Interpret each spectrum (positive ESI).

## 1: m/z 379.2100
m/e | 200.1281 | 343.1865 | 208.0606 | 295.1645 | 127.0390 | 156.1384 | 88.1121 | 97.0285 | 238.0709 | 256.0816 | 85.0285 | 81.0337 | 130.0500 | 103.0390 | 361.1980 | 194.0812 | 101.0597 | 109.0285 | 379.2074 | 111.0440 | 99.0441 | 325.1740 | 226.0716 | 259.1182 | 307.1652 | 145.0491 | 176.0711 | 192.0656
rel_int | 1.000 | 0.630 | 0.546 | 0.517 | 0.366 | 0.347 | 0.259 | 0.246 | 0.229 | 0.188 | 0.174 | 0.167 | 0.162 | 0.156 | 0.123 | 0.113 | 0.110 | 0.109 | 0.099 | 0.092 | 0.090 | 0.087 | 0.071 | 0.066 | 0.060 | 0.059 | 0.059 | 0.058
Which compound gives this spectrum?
Ion C16H31N2O8+, likely [M+H]+ of C16H30N2O8; structure open. Class: Carboxylic acids and derivatives. Confidence 0.90. Retention time: 1.6 min.
Peaks:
  81.0337 C5H5O+
  85.0285 C4H5O2+
  88.1121 C5H14N+
  97.0285 C5H5O2+
  99.0441 C5H7O2+
  101.0597 C5H9O2+
  103.0390 C4H7O3+
  109.0285 C6H5O2+
  111.0440 C6H7O2+
  127.0390 C6H7O3+
  130.0500 C5H8NO3+
  145.0491 C6H9O4+
  156.1384 C9H18NO+
  176.0711 C10H10NO2+
  192.0656 C10H10NO3+
  194.0812 C10H12NO3+
  200.1281 C10H18NO3+
  208.0606 C10H10NO4+
  259.1182 C12H19O6+
  295.1645 C15H23N2O4+ loss of CH8O4
  307.1652 C16H23N2O4+ loss of H8O4
  343.1865 C16H27N2O6+ loss of 2 H2O
  361.1980 C16H29N2O7+ loss of H2O
  379.2074 C16H31N2O8+ (precursor)

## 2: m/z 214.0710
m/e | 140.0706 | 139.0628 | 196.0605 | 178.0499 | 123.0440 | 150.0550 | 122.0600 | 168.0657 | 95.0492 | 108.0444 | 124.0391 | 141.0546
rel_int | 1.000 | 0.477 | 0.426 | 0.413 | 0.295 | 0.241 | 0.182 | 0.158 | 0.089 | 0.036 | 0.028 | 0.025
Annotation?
Ion C9H12NO5+, likely [M+H]+ of C9H11NO5; structure open. Confidence 1.00. Retention time: 1.6 min.
Peaks:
  95.0492 C6H7O+
  122.0600 C7H8NO+ loss of C2H4O4
  123.0440 C7H7O2+ loss of C2H5NO3
  139.0628 C7H9NO2+•
  140.0706 C7H10NO2+ loss of C2H2O3
  150.0550 C8H8NO2+ loss of CH2O2 + H2O
  168.0657 C8H10NO3+ loss of CH2O2
  178.0499 C9H8NO3+ loss of 2 H2O
  196.0605 C9H10NO4+ loss of H2O

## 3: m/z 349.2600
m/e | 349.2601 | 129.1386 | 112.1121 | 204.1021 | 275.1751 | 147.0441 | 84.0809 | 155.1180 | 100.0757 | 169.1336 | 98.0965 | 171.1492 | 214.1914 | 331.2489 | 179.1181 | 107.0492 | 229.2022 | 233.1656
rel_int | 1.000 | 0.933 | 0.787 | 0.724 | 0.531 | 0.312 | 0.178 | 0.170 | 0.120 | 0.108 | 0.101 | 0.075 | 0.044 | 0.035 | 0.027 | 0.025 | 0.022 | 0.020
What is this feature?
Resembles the [M+H]+ spectrum of a known compound (CCc1ccc(C(=O)NCCCNCCCCNCCCN)cc1, m/z 335.2805); the precursor differs by +O -H2. Ion C19H33N4O2+, neutral C19H32N4O2. Most simply CH2 oxidized to a carbonyl, position undetermined. The formula is firmer than the structure. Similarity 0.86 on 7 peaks. Retention time: 1.6 min.
Peaks:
  112.1121 C7H14N+
  129.1386 C7H17N2+
  147.0441 C9H7O2+
  204.1021 C12H14NO2+
  275.1751 C16H23N2O2+ loss of C3H10N2
  331.2489 C19H31N4O+ loss of H2O
  349.2601 C19H33N4O2+ (precursor)

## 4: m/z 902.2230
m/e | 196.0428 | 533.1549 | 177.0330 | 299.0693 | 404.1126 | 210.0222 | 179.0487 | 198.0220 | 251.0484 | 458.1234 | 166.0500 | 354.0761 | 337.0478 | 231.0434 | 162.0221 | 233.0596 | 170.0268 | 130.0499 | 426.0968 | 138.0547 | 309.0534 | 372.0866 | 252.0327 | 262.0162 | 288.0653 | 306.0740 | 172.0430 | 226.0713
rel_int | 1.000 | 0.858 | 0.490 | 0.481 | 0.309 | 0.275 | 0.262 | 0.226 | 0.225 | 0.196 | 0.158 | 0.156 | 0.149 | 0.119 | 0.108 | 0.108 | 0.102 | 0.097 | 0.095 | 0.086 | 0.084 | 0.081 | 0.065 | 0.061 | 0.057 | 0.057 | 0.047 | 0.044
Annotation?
Unknown. Retention time: 1.6 min.

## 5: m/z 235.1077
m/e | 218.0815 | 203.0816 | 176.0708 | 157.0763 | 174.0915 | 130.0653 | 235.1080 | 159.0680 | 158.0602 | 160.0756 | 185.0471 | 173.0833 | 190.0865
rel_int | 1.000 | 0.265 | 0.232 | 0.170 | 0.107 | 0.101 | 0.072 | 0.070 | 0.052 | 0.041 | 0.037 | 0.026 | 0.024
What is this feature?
Ion C12H15N2O3+, likely [M+H]+ of C12H14N2O3; structure open. Confidence 0.73. Retention time: 1.7 min.
Peaks:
  130.0653 C9H8N+
  157.0763 C10H9N2+ loss of C2H6O3
  158.0602 C10H8NO+ loss of C2H7NO2
  160.0756 C10H10NO+ loss of C2H5NO2
  174.0915 C11H12NO+ loss of CH3NO2
  176.0708 C10H10NO2+ loss of C2H5NO
  203.0816 C11H11N2O2+ loss of CH4O
  218.0815 C12H12NO3+ loss of NH3
  235.1080 C12H15N2O3+ (precursor)

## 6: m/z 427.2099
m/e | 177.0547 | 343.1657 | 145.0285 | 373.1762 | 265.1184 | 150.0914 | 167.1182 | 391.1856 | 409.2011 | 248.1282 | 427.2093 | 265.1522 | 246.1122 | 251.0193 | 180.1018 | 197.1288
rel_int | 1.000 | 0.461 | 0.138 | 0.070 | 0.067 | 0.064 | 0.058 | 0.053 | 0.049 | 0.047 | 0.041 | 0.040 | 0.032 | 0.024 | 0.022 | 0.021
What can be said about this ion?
Ion C20H31N2O8+, likely [M+H]+ of C20H30N2O8; structure open. Confidence 0.98. Retention time: 1.7 min.
Peaks:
  145.0285 C9H5O2+
  150.0914 C9H12NO+
  167.1182 C9H15N2O+
  177.0547 C10H9O3+
  248.1282 C14H18NO3+
  265.1184 C13H17N2O4+
  343.1657 C19H23N2O4+ loss of CH8O4
  373.1762 C20H25N2O5+ loss of 3 H2O
  391.1856 C20H27N2O6+ loss of 2 H2O
  427.2093 C20H31N2O8+ (precursor)
Ranked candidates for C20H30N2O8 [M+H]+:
  COc1cc(C=CC(=O)NCCCCNCC(=O)C(O)C(O)C(O)CO)ccc1O (in silico): 0.22
  none of these: 0.78

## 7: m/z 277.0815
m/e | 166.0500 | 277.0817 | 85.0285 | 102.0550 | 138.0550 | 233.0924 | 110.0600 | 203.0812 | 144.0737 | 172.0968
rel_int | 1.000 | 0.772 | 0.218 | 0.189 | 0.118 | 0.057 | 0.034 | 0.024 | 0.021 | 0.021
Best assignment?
Best ion formula, uncertain: C13H13N2O5+. Another ion of the same compound would help confirm this. Confidence 0.68. Retention time: 1.7 min.
Peaks:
  85.0285 C4H5O2+
  102.0550 C4H8NO2+
  138.0550 C7H8NO2+
  166.0500 C8H8NO3+
  233.0924 C12H13N2O3+ loss of CO2
  277.0817 C13H13N2O5+ (precursor)

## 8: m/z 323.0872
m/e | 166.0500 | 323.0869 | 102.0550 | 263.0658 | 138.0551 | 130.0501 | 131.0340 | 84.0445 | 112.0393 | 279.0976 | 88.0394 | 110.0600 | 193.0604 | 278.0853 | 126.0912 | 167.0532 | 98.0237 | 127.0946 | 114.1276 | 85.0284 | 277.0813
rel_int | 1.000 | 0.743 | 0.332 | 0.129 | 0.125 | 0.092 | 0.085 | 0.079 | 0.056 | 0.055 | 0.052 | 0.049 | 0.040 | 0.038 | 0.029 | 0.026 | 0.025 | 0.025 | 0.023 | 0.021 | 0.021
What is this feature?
Best ion formula, uncertain: C14H15N2O7+. Confidence 0.65. Retention time: 1.7 min.
Peaks:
  84.0445 C4H6NO+
  88.0394 C3H6NO2+
  102.0550 C4H8NO2+
  110.0600 C6H8NO+
  112.0393 C5H6NO2+
  130.0501 C5H8NO3+
  131.0340 C5H7O4+
  138.0551 C7H8NO2+
  166.0500 C8H8NO3+
  193.0604 C9H9N2O3+
  263.0658 C12H11N2O5+ loss of C2H4O2
  279.0976 C13H15N2O5+ loss of CO2
  323.0869 C14H15N2O7+ (precursor)

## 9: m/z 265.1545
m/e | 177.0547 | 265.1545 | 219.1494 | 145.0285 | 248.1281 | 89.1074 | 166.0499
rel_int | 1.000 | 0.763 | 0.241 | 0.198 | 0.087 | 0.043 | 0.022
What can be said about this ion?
The ion is C14H21N2O3+. Class: Cinnamic acids and derivatives. Confidence 1.00. Retention time: 1.7 min.
Peaks:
  89.1074 C4H13N2+
  145.0285 C9H5O2+
  177.0547 C10H9O3+ loss of C4H12N2
  219.1494 C13H19N2O+ loss of CH2O2
  248.1281 C14H18NO3+ loss of NH3
  265.1545 C14H21N2O3+ (precursor)

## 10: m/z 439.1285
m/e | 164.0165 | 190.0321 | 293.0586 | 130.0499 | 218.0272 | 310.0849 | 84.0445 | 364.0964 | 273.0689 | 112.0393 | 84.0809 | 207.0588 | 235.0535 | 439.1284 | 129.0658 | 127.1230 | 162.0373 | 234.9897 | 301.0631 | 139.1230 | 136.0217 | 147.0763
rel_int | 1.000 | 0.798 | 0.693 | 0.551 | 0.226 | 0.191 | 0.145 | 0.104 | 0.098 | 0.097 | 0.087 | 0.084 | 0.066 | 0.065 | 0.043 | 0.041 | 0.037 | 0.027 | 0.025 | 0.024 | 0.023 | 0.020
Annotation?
Ion C18H23N4O7S+, likely [M+H]+ of C18H22N4O7S; structure open. Class: Carboxylic acids and derivatives. Confidence 1.00. Retention time: 1.8 min.
Peaks:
  84.0445 C4H6NO+
  84.0809 C5H10N+
  112.0393 C5H6NO2+
  127.1230 C7H15N2+
  129.0658 C5H9N2O2+
  130.0499 C5H8NO3+
  164.0165 C8H6NOS+
  190.0321 C10H8NOS+
  207.0588 C10H11N2OS+
  218.0272 C11H8NO2S+
  235.0535 C11H11N2O2S+
  273.0689 C14H13N2O2S+
  293.0586 C13H13N2O4S+
  310.0849 C13H16N3O4S+
  364.0964 C16H18N3O5S+ loss of C2H5NO2
  439.1284 C18H23N4O7S+ (precursor)

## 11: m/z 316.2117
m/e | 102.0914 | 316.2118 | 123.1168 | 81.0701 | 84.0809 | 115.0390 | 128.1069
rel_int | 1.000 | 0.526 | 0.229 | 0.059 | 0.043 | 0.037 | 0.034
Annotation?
Ion C16H30NO5+, likely [M+H]+ of C16H29NO5; structure open. Class: Fatty Acyls. Confidence 0.91. Retention time: 1.8 min.
Peaks:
  81.0701 C6H9+
  84.0809 C5H10N+
  102.0914 C5H12NO+
  123.1168 C9H15+
  316.2118 C16H30NO5+ (precursor)
Ranked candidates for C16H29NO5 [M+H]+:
  COC(=O)CCC(=O)OCCN1C(C)(C)CC(O)CC1(C)C: 0.11
  CC1(C)CC(OC(=O)CCCC(=O)O)CC(C)(C)N1CCO (in silico): 0.03
  COC(=O)CCC(=O)OC1CC(C)(C)N(CCO)C(C)(C)C1 (in silico): 0.03
  none of these: 0.83

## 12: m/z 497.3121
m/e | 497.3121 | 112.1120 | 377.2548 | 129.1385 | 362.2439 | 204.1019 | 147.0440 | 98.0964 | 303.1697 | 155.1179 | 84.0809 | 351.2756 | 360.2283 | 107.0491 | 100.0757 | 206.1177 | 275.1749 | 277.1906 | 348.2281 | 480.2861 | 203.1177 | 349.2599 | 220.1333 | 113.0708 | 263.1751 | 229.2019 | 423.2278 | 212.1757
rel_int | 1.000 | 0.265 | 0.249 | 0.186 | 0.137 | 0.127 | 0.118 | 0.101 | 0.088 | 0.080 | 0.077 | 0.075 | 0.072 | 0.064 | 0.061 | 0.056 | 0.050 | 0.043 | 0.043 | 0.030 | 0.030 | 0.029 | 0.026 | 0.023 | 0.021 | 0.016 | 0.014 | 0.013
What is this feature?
Ion C28H41N4O4+, likely [M+H]+ of C28H40N4O4; structure open. Confidence 0.91. Retention time: 1.8 min.
Peaks:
  84.0809 C5H10N+
  98.0964 C6H12N+
  100.0757 C5H10NO+
  107.0491 C7H7O+
  112.1120 C7H14N+
  113.0708 C5H9N2O+
  129.1385 C7H17N2+
  147.0440 C9H7O2+
  155.1179 C8H15N2O+
  203.1177 C12H15N2O+
  204.1019 C12H14NO2+
  206.1177 C12H16NO2+
  212.1757 C11H22N3O+
  220.1333 C13H18NO2+
  229.2019 C11H25N4O+
  263.1751 C15H23N2O2+
  275.1749 C16H23N2O2+
  277.1906 C16H25N2O2+
  303.1697 C17H23N2O3+
  348.2281 C19H30N3O3+
  349.2599 C19H33N4O2+
  351.2756 C19H35N4O2+
  360.2283 C20H30N3O3+
  362.2439 C20H32N3O3+
  377.2548 C20H33N4O3+
  423.2278 C25H31N2O4+ loss of C3H10N2
  480.2861 C28H38N3O4+ loss of NH3
  497.3121 C28H41N4O4+ (precursor)
Ranked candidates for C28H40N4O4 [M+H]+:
  O=C1CC(c2ccc(O)cc2)NCCCNCCCCN(C(=O)CCc2ccc(O)cc2)CCCN1 (in silico): 0.20
  none of these: 0.80

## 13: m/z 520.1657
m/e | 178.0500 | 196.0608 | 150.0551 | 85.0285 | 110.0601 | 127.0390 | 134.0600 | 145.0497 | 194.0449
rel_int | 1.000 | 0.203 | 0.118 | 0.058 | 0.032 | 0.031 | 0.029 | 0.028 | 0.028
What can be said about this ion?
The ion is C21H30NO14+. Confidence 1.00. Retention time: 1.8 min.
Peaks:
  85.0285 C4H5O2+
  150.0551 C8H8NO2+
  178.0500 C9H8NO3+
  196.0608 C9H10NO4+

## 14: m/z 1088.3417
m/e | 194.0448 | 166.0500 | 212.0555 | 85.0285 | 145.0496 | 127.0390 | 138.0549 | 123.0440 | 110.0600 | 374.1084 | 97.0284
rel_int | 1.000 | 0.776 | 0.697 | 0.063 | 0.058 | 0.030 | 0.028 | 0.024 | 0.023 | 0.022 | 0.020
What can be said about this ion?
Ion C42H62N3O30+, likely [2M+NH4]+ of C21H29NO15; structure open. Class: Benzoxazines. Another ion of the same compound would help confirm this. Confidence 0.93. Retention time: 1.8 min.
Peaks:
  85.0285 C4H5O2+
  145.0496 C6H9O4+
  166.0500 C8H8NO3+
  194.0448 C9H8NO4+
  212.0555 C9H10NO5+

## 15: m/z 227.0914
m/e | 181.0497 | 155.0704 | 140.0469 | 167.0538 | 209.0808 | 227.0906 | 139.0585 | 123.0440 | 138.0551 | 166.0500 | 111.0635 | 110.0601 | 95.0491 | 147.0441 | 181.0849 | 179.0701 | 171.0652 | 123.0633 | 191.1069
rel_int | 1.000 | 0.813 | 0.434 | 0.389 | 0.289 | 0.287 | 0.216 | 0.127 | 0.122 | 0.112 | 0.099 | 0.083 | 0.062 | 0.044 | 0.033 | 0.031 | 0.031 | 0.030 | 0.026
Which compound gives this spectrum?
Ion C11H15O5+, likely [M+H]+ of C11H14O5; structure open. Class: Organooxygen compounds. Confidence 0.94. Retention time: 1.9 min.
Peaks:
  95.0491 C6H7O+
  123.0440 C7H7O2+
  140.0469 C7H8O3+•
  147.0441 C9H7O2+ loss of C2H8O3
  155.0704 C8H11O3+ loss of C3H4O2
  181.0497 C9H9O4+ loss of C2H6O
  209.0808 C11H13O4+ loss of H2O
  227.0906 C11H15O5+ (precursor)
Ranked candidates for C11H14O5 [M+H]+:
  COc1cc(C(=O)CCO)cc(OC)c1O: 0.48
  none of these: 0.52

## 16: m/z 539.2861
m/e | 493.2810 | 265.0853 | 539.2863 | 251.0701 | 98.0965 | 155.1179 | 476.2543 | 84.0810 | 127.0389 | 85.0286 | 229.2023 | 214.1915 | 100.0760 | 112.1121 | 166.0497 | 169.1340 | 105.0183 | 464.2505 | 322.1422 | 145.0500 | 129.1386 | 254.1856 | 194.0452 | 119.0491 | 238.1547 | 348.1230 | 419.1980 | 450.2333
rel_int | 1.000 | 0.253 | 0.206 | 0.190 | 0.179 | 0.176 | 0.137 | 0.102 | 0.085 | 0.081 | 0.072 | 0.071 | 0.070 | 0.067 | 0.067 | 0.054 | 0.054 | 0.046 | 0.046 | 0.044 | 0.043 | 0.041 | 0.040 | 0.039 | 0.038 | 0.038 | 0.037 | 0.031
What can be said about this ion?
Ion C29H39N4O6+, likely [M+H]+ of C29H38N4O6; structure open. Confidence 0.97. Retention time: 1.9 min.
Peaks:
  84.0810 C5H10N+
  85.0286 C4H5O2+
  98.0965 C6H12N+
  100.0760 C5H10NO+
  105.0183 C3H5O4+
  112.1121 C7H14N+
  127.0389 C6H7O3+
  129.1386 C7H17N2+
  155.1179 C8H15N2O+
  166.0497 C8H8NO3+
  169.1340 C9H17N2O+
  214.1915 C11H24N3O+
  229.2023 C11H25N4O+
  251.0701 C16H11O3+
  254.1856 C13H24N3O2+
  265.0853 C17H13O3+
  476.2543 C28H34N3O4+ loss of CH5NO2
  493.2810 C28H37N4O4+ loss of CH2O2
  539.2863 C29H39N4O6+ (precursor)

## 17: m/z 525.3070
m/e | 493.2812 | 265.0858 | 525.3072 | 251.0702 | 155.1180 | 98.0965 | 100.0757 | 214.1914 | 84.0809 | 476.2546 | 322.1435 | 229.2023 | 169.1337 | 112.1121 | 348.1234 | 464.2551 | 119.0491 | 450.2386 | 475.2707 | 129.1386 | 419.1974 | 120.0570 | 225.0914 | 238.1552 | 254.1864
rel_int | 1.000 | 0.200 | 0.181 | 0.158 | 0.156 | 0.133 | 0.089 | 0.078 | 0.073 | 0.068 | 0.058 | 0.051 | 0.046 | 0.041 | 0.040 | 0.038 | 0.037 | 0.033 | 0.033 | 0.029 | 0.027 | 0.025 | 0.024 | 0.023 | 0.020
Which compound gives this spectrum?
Ion C29H41N4O5+, likely [M+H]+ of C29H40N4O5; structure open. Confidence 0.96. Retention time: 1.9 min.
Peaks:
  84.0809 C5H10N+
  98.0965 C6H12N+
  100.0757 C5H10NO+
  112.1121 C7H14N+
  155.1180 C8H15N2O+
  169.1337 C9H17N2O+
  214.1914 C11H24N3O+
  229.2023 C11H25N4O+
  251.0702 C16H11O3+
  265.0858 C17H13O3+
  322.1435 C20H20NO3+
  476.2546 C28H34N3O4+ loss of CH7NO
  493.2812 C28H37N4O4+ loss of CH4O
  525.3072 C29H41N4O5+ (precursor)

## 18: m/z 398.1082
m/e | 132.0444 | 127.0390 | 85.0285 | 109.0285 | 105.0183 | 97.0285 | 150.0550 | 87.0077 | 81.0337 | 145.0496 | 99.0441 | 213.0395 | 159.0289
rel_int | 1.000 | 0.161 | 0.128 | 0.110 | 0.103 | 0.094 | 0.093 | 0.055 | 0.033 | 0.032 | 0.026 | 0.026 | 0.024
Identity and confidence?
The ion is C17H20NO10+. Class: Organooxygen compounds. Confidence 0.99. Retention time: 1.9 min.
Peaks:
  85.0285 C4H5O2+
  87.0077 C3H3O3+
  97.0285 C5H5O2+
  105.0183 C3H5O4+
  109.0285 C6H5O2+
  127.0390 C6H7O3+
  132.0444 C8H6NO+
  150.0550 C8H8NO2+

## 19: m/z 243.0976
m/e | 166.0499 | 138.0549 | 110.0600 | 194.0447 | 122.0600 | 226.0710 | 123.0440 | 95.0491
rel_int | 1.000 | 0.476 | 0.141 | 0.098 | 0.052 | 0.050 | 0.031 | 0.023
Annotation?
Ion C10H15N2O5+, likely [M+NH4]+ of C10H11NO5; structure open. Confidence 0.98. Retention time: 1.9 min.
Peaks:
  110.0600 C6H8NO+
  122.0600 C7H8NO+
  138.0549 C7H8NO2+
  166.0499 C8H8NO3+ loss of C2H7NO2
  194.0447 C9H8NO4+ loss of CH7NO
  226.0710 C10H12NO5+ loss of NH3
Ranked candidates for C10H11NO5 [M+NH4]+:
  HDMBOA, COc1ccc2c(c1)OC(O)C(=O)N2OC: 0.19
  COC(=O)C(=O)Nc1cc(OC)ccc1O (in silico): 0.03
  none of these: 0.78

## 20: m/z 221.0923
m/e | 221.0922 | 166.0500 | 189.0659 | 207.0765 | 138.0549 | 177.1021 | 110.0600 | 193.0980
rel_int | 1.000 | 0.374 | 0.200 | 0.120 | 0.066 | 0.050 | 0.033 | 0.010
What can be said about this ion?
Ion C11H13N2O3+, likely [M+H]+ of C11H12N2O3; structure open. Confidence 0.94. Retention time: 2.0 min.
Peaks:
  110.0600 C6H8NO+
  138.0549 C7H8NO2+ loss of C4H5NO
  166.0500 C8H8NO3+ loss of C3H5N
  177.1021 C10H13N2O+ loss of CO2
  189.0659 C10H9N2O2+ loss of CH4O
  207.0765 C10H11N2O3+ loss of CH2
  221.0922 C11H13N2O3+ (precursor)

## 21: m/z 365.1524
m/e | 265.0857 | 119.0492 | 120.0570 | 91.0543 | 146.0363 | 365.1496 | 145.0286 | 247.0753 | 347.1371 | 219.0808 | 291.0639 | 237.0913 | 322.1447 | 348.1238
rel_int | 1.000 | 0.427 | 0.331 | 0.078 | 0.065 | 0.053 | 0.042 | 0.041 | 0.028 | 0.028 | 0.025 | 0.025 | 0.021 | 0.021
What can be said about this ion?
No annotation. Retention time: 2.0 min.

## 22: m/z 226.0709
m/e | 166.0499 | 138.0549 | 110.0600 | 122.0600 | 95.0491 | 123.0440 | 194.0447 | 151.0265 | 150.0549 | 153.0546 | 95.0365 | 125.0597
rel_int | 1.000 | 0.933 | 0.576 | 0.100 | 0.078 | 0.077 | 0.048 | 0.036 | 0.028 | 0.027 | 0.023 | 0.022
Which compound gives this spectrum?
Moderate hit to HDMBOA, COc1ccc2c(c1)OC(O)C(=O)N2OC; C10H11NO5 as [M+H]+. The formula is firmer than the structure. (Organoheterocyclic compounds / Benzoxazines). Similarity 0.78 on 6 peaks. Retention time: 2.1 min.
Peaks:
  110.0600 C6H8NO+
  122.0600 C7H8NO+
  138.0549 C7H8NO2+ loss of C3H4O3
  150.0549 C8H8NO2+ loss of C2H4O3
  166.0499 C8H8NO3+ loss of C2H4O2

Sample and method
Species: Zea mays, Bacillus subtilis
Mass spectrometer: Q-Exactive
Study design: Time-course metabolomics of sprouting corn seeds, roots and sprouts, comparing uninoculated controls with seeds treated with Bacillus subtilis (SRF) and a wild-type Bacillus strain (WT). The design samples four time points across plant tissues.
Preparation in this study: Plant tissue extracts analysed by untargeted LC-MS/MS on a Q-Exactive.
Material: sprout
Time: time point T4
Study: Corn Time Laps II
Tags: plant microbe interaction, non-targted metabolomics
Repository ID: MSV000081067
